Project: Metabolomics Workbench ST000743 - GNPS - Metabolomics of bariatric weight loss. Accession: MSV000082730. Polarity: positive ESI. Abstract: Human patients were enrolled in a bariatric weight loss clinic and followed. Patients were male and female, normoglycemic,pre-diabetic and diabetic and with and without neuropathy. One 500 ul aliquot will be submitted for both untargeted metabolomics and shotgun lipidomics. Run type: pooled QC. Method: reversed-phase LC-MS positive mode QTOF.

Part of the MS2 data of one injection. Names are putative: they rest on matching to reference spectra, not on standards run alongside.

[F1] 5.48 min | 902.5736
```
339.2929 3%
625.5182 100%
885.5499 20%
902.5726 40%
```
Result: C47H85NO13P+; most likely C47H81O13P as [M+NH4]+. No structure assigned. Likely class: Glycerophospholipids.

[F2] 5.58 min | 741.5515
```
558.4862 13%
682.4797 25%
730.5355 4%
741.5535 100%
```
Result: C39H79N2NaO7P+; most likely C39H79N2O7P as [M+Na]+. No structure assigned. Likely class: Sphingolipids.

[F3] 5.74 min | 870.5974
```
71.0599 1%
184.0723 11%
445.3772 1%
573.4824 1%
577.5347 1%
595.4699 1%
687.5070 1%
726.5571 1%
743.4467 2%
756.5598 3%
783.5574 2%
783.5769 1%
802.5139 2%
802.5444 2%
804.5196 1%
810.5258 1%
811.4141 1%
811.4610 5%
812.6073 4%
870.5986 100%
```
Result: Formula only (level 4): ion C51H85NO8P+; adduct uncertain.

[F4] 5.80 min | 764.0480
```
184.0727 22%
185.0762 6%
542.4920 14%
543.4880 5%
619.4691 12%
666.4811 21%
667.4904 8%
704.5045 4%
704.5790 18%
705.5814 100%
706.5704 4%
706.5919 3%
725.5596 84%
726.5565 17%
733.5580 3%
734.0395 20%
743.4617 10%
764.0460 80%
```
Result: Unassigned.

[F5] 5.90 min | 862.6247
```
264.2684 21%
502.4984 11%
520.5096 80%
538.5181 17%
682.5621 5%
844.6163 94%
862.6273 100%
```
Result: C46H87NO13, seen as [M+H]+: Hex2Cer 18:1;O2/16:0. Double-bond positions are not determined. Class: dihexosylceramide.

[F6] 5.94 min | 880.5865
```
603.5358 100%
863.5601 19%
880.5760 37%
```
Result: The ion is C45H87NO13P+. Likely class: Glycerophospholipids.

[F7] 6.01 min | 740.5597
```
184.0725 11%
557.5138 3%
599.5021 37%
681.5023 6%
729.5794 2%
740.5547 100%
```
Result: The ion is C42H79NO7P+.

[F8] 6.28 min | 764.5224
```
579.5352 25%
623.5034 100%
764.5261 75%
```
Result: The ion is C43H75NO8P+. Likely class: Glycerophospholipids.

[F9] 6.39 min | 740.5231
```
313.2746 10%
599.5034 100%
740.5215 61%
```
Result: The ion is C41H75NO8P+. Likely class: Glycerophospholipids.

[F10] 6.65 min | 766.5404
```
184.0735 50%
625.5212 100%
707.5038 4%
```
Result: The ion is C43H77NO8P+. Likely class: Glycerophospholipids.

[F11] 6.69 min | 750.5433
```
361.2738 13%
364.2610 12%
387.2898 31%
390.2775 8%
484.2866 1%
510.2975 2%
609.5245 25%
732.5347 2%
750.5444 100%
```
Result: C43H77NO7P+; most likely C43H76NO7P as [M+H]+. No structure assigned. Likely class: Glycerophospholipids.

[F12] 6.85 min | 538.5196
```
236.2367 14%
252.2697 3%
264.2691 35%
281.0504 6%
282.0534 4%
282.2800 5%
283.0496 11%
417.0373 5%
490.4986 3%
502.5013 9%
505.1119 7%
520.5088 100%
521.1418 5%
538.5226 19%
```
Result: Cer 34:1;O2, C34H67NO3, [M+H]+; ceramide by its class-specific fragments.
